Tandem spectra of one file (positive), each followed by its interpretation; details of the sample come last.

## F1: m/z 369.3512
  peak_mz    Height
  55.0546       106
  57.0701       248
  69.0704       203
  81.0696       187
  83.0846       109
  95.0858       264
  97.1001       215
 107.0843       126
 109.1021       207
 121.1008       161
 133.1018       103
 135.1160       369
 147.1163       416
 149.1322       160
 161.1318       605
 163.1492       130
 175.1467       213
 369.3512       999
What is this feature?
Ion formula C27H45+; adduct and structure open. Class: Steroids and steroid derivatives.
Peaks:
55.0546: C4H7+
57.0701: C4H9+
69.0704: C5H9+
81.0696: C6H9+
83.0846: C6H11+
95.0858: C7H11+
97.1001: C7H13+
107.0843: C8H11+
121.1008: C9H13+
133.1018: C10H13+
135.1160: C10H15+
147.1163: C11H15+
149.1322: C11H17+
161.1318: C12H17+
369.3512: C27H45+ precursor

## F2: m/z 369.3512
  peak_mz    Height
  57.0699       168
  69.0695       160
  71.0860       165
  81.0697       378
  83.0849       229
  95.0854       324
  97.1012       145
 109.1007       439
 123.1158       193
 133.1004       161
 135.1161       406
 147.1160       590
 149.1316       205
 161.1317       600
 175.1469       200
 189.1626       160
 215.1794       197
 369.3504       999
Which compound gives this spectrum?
Ion formula C27H45+; adduct and structure open.
Peaks:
57.0699: C4H9+
69.0695: C5H9+
71.0860: C5H11+
81.0697: C6H9+
83.0849: C6H11+
95.0854: C7H11+
97.1012: C7H13+
109.1007: C8H13+
123.1158: C9H15+
133.1004: C10H13+
135.1161: C10H15+
147.1160: C11H15+
149.1316: C11H17+
161.1317: C12H17+
175.1469: C13H19+
189.1626: C14H21+
215.1794: C16H23+
369.3504: C27H45+ precursor

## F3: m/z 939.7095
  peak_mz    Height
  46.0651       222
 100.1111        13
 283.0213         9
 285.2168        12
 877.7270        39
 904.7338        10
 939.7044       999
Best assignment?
No confident match or formula.

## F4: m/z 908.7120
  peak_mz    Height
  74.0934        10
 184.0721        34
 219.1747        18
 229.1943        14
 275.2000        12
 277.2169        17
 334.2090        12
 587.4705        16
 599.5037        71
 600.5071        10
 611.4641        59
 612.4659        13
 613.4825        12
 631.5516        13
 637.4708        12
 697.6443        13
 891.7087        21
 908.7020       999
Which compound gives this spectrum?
Unassigned.

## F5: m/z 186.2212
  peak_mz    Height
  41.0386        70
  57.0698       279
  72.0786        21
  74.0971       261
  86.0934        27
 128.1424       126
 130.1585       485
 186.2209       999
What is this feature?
Ion formula C12H28N+; adduct and structure open. Class: Organonitrogen compounds.
Peaks:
41.0386: C3H5+
57.0698: C4H9+
74.0971: C4H12N+
128.1424: C8H18N+ (loss of C4H10)
130.1585: C8H20N+ (loss of C4H8)
186.2209: C12H28N+ precursor

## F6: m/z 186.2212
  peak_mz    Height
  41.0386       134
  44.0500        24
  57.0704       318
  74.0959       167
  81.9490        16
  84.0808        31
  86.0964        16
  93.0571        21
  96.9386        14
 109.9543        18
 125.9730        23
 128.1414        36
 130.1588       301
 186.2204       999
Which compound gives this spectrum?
Ion formula C12H28N+; adduct and structure open. Class: Organonitrogen compounds.
Peaks:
41.0386: C3H5+
44.0500: C2H6N+
57.0704: C4H9+
74.0959: C4H12N+
86.0964: C5H12N+
130.1588: C8H20N+ (loss of C4H8)
186.2204: C12H28N+ precursor

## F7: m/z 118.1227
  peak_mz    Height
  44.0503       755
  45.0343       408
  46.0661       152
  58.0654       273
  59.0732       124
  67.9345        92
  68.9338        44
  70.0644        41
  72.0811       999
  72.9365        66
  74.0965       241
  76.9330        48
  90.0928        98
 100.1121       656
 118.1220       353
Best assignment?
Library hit: N,N-Diethylethanolamine; C6H15NO; [M+H]+; CCN(CC)CCO. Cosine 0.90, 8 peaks.
Peaks:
44.0503: C2H6N+ (loss of C4H10O)
45.0343: C2H5O+ (loss of C4H11N)
58.0654: C3H8N+ (loss of C3H8O)
70.0644: C4H8N+ (loss of C2H8O)
72.0811: C4H10N+ (loss of C2H6O)
74.0965: C4H12N+ (loss of C2H4O)
100.1121: C6H14N+ (loss of H2O)
118.1220: C6H16NO+ precursor

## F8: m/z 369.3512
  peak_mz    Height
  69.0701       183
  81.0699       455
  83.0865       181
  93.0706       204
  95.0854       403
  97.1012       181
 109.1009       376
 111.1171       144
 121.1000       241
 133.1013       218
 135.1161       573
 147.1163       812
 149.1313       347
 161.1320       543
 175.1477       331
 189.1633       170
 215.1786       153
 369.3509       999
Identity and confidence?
Ion formula C27H45+; adduct and structure open.
Peaks:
69.0701: C5H9+
81.0699: C6H9+
93.0706: C7H9+
95.0854: C7H11+
97.1012: C7H13+
109.1009: C8H13+
111.1171: C8H15+
121.1000: C9H13+
133.1013: C10H13+
135.1161: C10H15+
147.1163: C11H15+
149.1313: C11H17+
161.1320: C12H17+
175.1477: C13H19+
189.1633: C14H21+
215.1786: C16H23+
369.3509: C27H45+ precursor

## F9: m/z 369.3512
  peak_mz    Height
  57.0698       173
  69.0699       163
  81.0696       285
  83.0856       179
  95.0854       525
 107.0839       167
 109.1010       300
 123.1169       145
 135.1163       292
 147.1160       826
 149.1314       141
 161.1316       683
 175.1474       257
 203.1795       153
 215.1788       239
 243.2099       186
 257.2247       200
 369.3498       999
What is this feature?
Ion formula C27H45+; adduct and structure open.
Peaks:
57.0698: C4H9+
69.0699: C5H9+
81.0696: C6H9+
83.0856: C6H11+
95.0854: C7H11+
109.1010: C8H13+
123.1169: C9H15+
135.1163: C10H15+
147.1160: C11H15+
149.1314: C11H17+
161.1316: C12H17+
175.1474: C13H19+
203.1795: C15H23+
215.1788: C16H23+
243.2099: C18H27+
257.2247: C19H29+
369.3498: C27H45+ precursor

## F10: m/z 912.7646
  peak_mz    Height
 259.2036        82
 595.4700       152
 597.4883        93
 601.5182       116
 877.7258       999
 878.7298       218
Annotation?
Level 3: C57H98O7 | [M+NH4]+ | TG 54:6;O or isomer.
Peaks:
595.4700: C39H63O4+
597.4883: C39H65O4+
601.5182: C39H69O4+
877.7258: C57H97O6+ (loss of H2O + NH3)

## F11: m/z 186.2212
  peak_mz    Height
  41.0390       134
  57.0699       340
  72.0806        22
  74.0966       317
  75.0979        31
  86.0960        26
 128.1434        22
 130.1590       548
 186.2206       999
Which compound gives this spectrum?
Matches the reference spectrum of Tributylamine. Formula C12H27N, ion [M+H]+, structure CCCCN(CCCC)CCCC. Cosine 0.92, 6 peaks.
Peaks:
57.0699: C4H9+ (piece *CCCC)
72.0806: C4H10N+
74.0966: C4H12N+
86.0960: C5H12N+
128.1434: C8H18N+ (piece *N(CCCC)CCCC)
130.1590: C8H20N+ (piece *N(CCCC)CCCC)
186.2206: C12H28N+ precursor

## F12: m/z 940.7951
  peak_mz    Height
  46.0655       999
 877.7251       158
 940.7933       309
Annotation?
Not annotated.

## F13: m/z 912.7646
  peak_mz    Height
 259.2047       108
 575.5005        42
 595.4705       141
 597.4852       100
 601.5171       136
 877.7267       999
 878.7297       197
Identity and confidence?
Level 3: C57H98O7 | [M+NH4]+ | TG 54:6;O or isomer. Sum composition; the individual chains are not resolved.
Peaks:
259.2047: C18H27O+
595.4705: C39H63O4+
597.4852: C39H65O4+
601.5171: C39H69O4+
877.7267: C57H97O6+ (loss of H2O + NH3)

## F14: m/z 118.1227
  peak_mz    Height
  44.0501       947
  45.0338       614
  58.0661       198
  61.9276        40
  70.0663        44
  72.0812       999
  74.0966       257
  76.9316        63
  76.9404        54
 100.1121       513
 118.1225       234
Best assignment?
Level 2: N,N-Diethylethanolamine | C6H15NO | [M+H]+ | CCN(CC)CCO. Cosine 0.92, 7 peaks.
Peaks:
44.0501: C2H6N+ (loss of C4H10O)
45.0338: C2H5O+ (loss of C4H11N)
72.0812: C4H10N+ (loss of C2H6O)
74.0966: C4H12N+ (loss of C2H4O)
100.1121: C6H14N+ (loss of H2O)
118.1225: C6H16NO+ precursor

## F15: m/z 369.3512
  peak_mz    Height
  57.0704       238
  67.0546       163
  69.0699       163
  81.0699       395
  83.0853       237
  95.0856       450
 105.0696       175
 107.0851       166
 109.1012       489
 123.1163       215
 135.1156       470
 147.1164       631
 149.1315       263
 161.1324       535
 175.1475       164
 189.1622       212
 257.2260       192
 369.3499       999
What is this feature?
Ion formula C27H45+; adduct and structure open.
Peaks:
57.0704: C4H9+
67.0546: C5H7+
69.0699: C5H9+
81.0699: C6H9+
83.0853: C6H11+
95.0856: C7H11+
105.0696: C8H9+
107.0851: C8H11+
109.1012: C8H13+
123.1163: C9H15+
135.1156: C10H15+
147.1164: C11H15+
149.1315: C11H17+
161.1324: C12H17+
175.1475: C13H19+
257.2260: C19H29+
369.3499: C27H45+ precursor

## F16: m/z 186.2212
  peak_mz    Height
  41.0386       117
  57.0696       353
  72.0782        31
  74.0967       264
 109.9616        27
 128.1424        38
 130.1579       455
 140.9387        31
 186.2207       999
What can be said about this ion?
Ion formula C12H28N+; adduct and structure open.
Peaks:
41.0386: C3H5+
57.0696: C4H9+
74.0967: C4H12N+
128.1424: C8H18N+ (loss of C4H10)
130.1579: C8H20N+ (loss of C4H8)
186.2207: C12H28N+ precursor

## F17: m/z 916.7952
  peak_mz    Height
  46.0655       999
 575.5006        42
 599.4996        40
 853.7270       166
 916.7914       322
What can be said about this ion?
No annotation.

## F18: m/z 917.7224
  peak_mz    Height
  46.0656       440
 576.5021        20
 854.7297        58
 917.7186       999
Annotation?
Unassigned.

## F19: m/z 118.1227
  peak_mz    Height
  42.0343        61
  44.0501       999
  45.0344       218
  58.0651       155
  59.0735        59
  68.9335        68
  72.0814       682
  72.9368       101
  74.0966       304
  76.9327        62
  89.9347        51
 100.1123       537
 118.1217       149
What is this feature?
[M+H]+ of C6H15NO: N,N-Diethylethanolamine, CCN(CC)CCO.
Peaks:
42.0343: C2H4N+ (loss of C4H12O)
44.0501: C2H6N+ (loss of C4H10O)
45.0344: C2H5O+ (loss of C4H11N)
58.0651: C3H8N+ (loss of C3H8O)
72.0814: C4H10N+ (loss of C2H6O)
74.0966: C4H12N+ (loss of C2H4O)
100.1123: C6H14N+ (loss of H2O)
118.1217: C6H16NO+ precursor
Ranked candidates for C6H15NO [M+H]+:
N,N-Diethylethanolamine, CCN(CC)CCO: 0.90
not listed: 0.10

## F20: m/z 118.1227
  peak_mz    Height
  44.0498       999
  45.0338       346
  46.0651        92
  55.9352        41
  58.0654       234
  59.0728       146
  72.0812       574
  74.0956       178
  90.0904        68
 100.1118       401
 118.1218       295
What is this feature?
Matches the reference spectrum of N,N-Diethylethanolamine. Formula C6H15NO, ion [M+H]+, structure CCN(CC)CCO. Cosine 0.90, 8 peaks.
Peaks:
44.0498: C2H6N+ (loss of C4H10O)
45.0338: C2H5O+ (loss of C4H11N)
46.0651: C2H8N+ (loss of C4H8O)
58.0654: C3H8N+ (loss of C3H8O)
72.0812: C4H10N+ (loss of C2H6O)
74.0956: C4H12N+ (loss of C2H4O)
100.1118: C6H14N+ (loss of H2O)
118.1218: C6H16NO+ precursor

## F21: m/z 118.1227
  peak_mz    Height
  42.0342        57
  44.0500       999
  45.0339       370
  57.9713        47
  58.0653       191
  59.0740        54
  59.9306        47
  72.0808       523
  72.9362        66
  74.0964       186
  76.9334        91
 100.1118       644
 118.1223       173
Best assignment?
[M+H]+, C6H15NO, CCN(CC)CCO, N,N-Diethylethanolamine [level 2]. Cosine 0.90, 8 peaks.
Peaks:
44.0500: C2H6N+ (loss of C4H10O)
45.0339: C2H5O+ (loss of C4H11N)
58.0653: C3H8N+ (loss of C3H8O)
72.0808: C4H10N+ (loss of C2H6O)
74.0964: C4H12N+ (loss of C2H4O)
100.1118: C6H14N+ (loss of H2O)
118.1223: C6H16NO+ precursor

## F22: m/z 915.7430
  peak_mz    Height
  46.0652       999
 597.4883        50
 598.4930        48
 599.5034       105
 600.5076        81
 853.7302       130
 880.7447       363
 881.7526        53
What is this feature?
Not annotated.

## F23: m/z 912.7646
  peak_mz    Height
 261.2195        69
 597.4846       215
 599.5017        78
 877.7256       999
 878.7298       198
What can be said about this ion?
C57H98O7, [M+NH4]+: TG 54:6;O or an isomer (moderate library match).
Peaks:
261.2195: C18H29O+
597.4846: C39H65O4+
599.5017: C39H67O4+
877.7256: C57H97O6+ (loss of H2O + NH3)

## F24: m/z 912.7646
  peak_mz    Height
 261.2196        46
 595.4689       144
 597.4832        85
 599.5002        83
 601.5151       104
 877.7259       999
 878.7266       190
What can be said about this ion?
Level 3: C57H98O7 | [M+NH4]+ | TG 54:6;O or isomer.
Peaks:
261.2196: C18H29O+
595.4689: C39H63O4+
599.5002: C39H67O4+
601.5151: C39H69O4+
877.7259: C57H97O6+ (loss of H2O + NH3)

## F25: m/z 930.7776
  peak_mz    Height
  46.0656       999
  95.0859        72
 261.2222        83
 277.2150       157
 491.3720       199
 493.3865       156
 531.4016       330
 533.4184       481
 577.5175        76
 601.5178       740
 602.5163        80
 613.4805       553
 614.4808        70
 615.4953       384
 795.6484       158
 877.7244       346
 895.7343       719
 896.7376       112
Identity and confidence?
Ion formula C57H104NO8+; adduct and structure open. Class: Glycerolipids.
Peaks:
95.0859: C7H11+
277.2150: C18H29O2+
491.3720: C30H51O5+
493.3865: C30H53O5+
531.4016: C33H55O5+
533.4184: C33H57O5+
577.5175: C37H69O4+
601.5178: C39H69O4+
613.4805: C39H65O5+
615.4953: C39H67O5+
877.7244: C57H97O6+ (loss of 2 H2O + NH3)
895.7343: C57H99O7+ (loss of H2O + NH3)

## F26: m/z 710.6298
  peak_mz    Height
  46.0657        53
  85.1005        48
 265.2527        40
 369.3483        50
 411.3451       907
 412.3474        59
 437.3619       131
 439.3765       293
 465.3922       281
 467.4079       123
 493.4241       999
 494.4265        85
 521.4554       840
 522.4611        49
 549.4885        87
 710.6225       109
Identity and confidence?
Level 3: TG 40:1 | C43H80O6 | [M+NH4]+.
Peaks:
46.0657: C2H8N+
85.1005: C6H13+
265.2527: C18H33O+
411.3451: C25H47O4+
437.3619: C27H49O4+
439.3765: C27H51O4+
465.3922: C29H53O4+
467.4079: C29H55O4+
493.4241: C31H57O4+
521.4554: C33H61O4+
549.4885: C35H65O4+
710.6225: C43H84NO6+ precursor

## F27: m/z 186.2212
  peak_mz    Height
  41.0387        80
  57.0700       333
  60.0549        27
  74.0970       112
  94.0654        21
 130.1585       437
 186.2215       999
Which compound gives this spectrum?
Ion formula C12H28N+; adduct and structure open. Class: Organonitrogen compounds.
Peaks:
41.0387: C3H5+
57.0700: C4H9+
74.0970: C4H12N+
130.1585: C8H20N+ (loss of C4H8)
186.2215: C12H28N+ precursor

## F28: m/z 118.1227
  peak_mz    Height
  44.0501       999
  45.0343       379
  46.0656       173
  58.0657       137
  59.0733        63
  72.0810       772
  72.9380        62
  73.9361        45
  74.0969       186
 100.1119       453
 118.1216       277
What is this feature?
C6H15NO, seen as [M+H]+. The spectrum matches N,N-Diethylethanolamine, CCN(CC)CCO (MSI level 2). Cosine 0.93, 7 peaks.
Peaks:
44.0501: C2H6N+ (loss of C4H10O)
45.0343: C2H5O+ (loss of C4H11N)
46.0656: C2H8N+ (loss of C4H8O)
58.0657: C3H8N+ (loss of C3H8O)
72.0810: C4H10N+ (loss of C2H6O)
74.0969: C4H12N+ (loss of C2H4O)
100.1119: C6H14N+ (loss of H2O)
118.1216: C6H16NO+ precursor

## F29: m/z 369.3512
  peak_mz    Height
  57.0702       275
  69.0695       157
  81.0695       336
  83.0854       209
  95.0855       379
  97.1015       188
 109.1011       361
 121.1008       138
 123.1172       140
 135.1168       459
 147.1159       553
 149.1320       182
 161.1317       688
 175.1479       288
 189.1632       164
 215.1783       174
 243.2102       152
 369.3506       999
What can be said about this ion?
Ion formula C27H45+; adduct and structure open.
Peaks:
57.0702: C4H9+
69.0695: C5H9+
81.0695: C6H9+
83.0854: C6H11+
95.0855: C7H11+
97.1015: C7H13+
109.1011: C8H13+
121.1008: C9H13+
123.1172: C9H15+
135.1168: C10H15+
147.1159: C11H15+
149.1320: C11H17+
161.1317: C12H17+
175.1479: C13H19+
189.1632: C14H21+
215.1783: C16H23+
243.2102: C18H27+
369.3506: C27H45+ precursor

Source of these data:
Organism: Homo sapiens
Instrument: 6545 Q-TOF LC/MS
Title: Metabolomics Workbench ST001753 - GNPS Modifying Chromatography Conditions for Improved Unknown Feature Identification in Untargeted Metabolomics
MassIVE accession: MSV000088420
